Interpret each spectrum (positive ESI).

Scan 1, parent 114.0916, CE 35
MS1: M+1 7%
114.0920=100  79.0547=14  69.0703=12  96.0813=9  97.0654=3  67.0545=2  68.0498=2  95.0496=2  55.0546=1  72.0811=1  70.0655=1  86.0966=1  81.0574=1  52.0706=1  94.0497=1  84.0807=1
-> Main product ions: 96.0813 C6H10N+, 79.0547 C6H7+, 69.0703 C5H9+. Ion formula C6H12NO+; adduct and structure open. Estimated probability 1.00. Eluted at 18.4 min.

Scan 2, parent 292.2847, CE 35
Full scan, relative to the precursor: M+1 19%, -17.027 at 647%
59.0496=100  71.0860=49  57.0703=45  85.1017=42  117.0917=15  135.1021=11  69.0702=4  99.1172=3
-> Fragment formulas: 71.0860 C5H11+, 59.0496 C3H7O+, 57.0703 C4H9+. Ion C16H38NO3+, likely [M+NH4]+ of C16H34O3; structure open. Estimated probability 0.95. Eluted at 18.4 min.

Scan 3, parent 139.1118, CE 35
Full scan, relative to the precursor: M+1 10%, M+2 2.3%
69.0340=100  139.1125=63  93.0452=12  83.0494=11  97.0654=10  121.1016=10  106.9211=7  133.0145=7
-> Ion formula C9H15O+; adduct and structure open. Estimated probability 0.99. Eluted at 18.4 min.

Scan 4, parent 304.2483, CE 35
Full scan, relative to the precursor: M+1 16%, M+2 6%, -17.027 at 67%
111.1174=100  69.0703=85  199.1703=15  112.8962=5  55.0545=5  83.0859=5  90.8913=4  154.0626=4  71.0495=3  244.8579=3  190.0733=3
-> Ion formula C16H34NO4+; adduct and structure open. Estimated probability 1.00. Eluted at 18.4 min.

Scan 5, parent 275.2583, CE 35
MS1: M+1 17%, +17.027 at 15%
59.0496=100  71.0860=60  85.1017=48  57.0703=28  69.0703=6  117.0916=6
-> Ion C16H35O3+, likely [M+H]+ of C16H34O3; structure open. Estimated probability 0.99. Eluted at 18.4 min.
Chance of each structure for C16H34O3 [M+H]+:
1-(1-decoxypropan-2-yloxy)propan-2-ol, CCCCCCCCCCOCC(C)OCC(C)O, p=0.11
CC(C)CCCC(C)CCOCC(C)OCC(C)O (in silico), p=0.08
not listed, p=0.81

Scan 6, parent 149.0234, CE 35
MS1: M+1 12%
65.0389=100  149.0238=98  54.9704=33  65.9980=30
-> Ion formula C8H5O3+; adduct and structure open. Possibly formed in the source. Estimated probability 0.98. Eluted at 18.4 min.

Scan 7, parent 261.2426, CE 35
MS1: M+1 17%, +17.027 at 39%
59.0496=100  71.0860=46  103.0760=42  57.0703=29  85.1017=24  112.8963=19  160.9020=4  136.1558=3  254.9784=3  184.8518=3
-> Ion C15H33O3+, likely [M+H]+ of C15H32O3; structure open. Estimated probability 0.97. Eluted at 18.5 min.
Chance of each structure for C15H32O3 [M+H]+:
1-[2-(2-methoxyethoxy)ethoxy]decane, CCCCCCCCCCOCCOCCOC, p=0.45
not listed, p=0.55

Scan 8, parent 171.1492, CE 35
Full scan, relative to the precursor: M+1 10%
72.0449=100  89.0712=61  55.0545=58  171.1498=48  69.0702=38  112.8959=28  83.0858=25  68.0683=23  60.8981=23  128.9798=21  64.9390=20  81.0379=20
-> Fragment formulas: 89.0712 C3H9N2O+, 72.0449 C3H6NO+, 55.0545 C4H7+. Ion C9H19N2O+, likely [M+H]+ of C9H18N2O; structure open. Estimated probability 0.94. Eluted at 18.5 min.
Chance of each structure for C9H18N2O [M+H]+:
3-Cyclohexyl-1,1-dimethylurea, CN(C)C(=O)NC1CCCCC1, p=0.38
not listed, p=0.62

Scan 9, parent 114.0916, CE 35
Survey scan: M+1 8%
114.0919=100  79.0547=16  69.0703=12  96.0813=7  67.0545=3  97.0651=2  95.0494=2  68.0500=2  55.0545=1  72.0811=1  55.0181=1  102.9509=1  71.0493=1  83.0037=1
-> Fragment formulas: 79.0547 C6H7+, 69.0703 C5H9+. Ion formula C6H12NO+; adduct and structure open. Estimated probability 1.00. Eluted at 18.5 min.

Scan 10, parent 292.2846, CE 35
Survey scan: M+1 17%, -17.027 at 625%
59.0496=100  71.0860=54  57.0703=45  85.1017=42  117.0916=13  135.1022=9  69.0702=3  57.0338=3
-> Ion C16H38NO3+, likely [M+NH4]+ of C16H34O3; structure open. Estimated probability 0.95. Eluted at 18.5 min.

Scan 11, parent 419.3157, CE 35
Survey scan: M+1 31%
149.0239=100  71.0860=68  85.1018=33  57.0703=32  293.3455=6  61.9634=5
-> Formula only (level 4): ion C26H43O4+; adduct uncertain. Eluted at 18.5 min.

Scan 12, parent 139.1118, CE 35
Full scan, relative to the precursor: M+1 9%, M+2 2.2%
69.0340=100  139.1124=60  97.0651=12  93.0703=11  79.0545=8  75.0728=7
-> Ion formula C9H15O+; adduct and structure open. Estimated probability 1.00. Eluted at 18.5 min.

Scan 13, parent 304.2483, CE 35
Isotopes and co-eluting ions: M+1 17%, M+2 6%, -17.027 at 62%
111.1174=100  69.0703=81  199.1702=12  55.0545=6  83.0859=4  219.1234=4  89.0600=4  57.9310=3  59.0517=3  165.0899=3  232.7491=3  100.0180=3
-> Ion formula C16H34NO4+; adduct and structure open. Estimated probability 1.00. Eluted at 18.5 min.

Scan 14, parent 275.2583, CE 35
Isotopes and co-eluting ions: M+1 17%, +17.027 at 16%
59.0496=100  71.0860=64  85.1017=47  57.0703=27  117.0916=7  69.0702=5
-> Ion C16H35O3+, likely [M+H]+ of C16H34O3; structure open. Estimated probability 0.99. Eluted at 18.5 min.
Chance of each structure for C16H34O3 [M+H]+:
1-(1-decoxypropan-2-yloxy)propan-2-ol, CCCCCCCCCCOCC(C)OCC(C)O, p=0.11
CC(C)CCCC(C)CCOCC(C)OCC(C)O (in silico), p=0.08
not listed, p=0.81

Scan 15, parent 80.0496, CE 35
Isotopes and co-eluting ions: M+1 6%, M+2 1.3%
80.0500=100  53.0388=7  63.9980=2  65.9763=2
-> Ion formula C5H6N+; adduct and structure open. Possibly formed in the source. Estimated probability 1.00. Eluted at 18.5 min.

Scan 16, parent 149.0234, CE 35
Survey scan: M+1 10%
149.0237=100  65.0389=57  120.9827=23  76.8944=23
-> Ion formula C8H5O3+; adduct and structure open. Possibly formed in the source. Estimated probability 0.95. Eluted at 18.5 min.

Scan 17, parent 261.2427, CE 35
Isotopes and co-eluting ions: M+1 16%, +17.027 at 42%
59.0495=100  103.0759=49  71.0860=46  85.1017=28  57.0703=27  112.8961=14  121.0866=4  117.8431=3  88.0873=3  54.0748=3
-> Ion C15H33O3+, likely [M+H]+ of C15H32O3; structure open. Likely class: Organooxygen compounds. Estimated probability 0.97. Eluted at 18.5 min.
Chance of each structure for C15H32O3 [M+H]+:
1-[2-(2-methoxyethoxy)ethoxy]decane, CCCCCCCCCCOCCOCCOC, p=0.45
not listed, p=0.55

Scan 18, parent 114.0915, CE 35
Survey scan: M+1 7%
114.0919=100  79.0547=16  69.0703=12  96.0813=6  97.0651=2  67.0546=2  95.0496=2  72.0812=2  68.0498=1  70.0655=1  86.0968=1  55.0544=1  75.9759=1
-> Ion formula C6H12NO+; adduct and structure open. Estimated probability 1.00. Eluted at 18.6 min.

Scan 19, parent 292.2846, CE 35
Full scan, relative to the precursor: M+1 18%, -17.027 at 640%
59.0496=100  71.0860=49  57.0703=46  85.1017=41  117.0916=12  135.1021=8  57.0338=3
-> Ion C16H38NO3+, likely [M+NH4]+ of C16H34O3; structure open. Estimated probability 0.95. Eluted at 18.6 min.

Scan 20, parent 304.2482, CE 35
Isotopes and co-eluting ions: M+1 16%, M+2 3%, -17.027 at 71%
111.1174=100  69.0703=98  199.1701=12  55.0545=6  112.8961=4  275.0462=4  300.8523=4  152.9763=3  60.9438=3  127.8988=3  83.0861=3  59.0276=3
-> C16H30O4, seen as [M+NH4]+; assigned to 2,2,4-Trimethyl-1,3-pentadienol diisobutyrate, CC(C)C(=O)OCC(C)(C)C(OC(=O)C(C)C)C(C)C. Likely class: Carboxylic acids and derivatives. Estimated probability 0.90. Eluted at 18.6 min.
Chance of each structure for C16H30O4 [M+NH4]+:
2,2,4-Trimethyl-1,3-pentadienol diisobutyrate, CC(C)C(=O)OCC(C)(C)C(OC(=O)C(C)C)C(C)C, p=0.90
not listed, p=0.10

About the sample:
Source: Vibrio cholerae
Mass spectrometer: Thermo Fusion Orbitrap
Strain: N16961 background
Material: bacterial cells
Method: hilic pos
Sample: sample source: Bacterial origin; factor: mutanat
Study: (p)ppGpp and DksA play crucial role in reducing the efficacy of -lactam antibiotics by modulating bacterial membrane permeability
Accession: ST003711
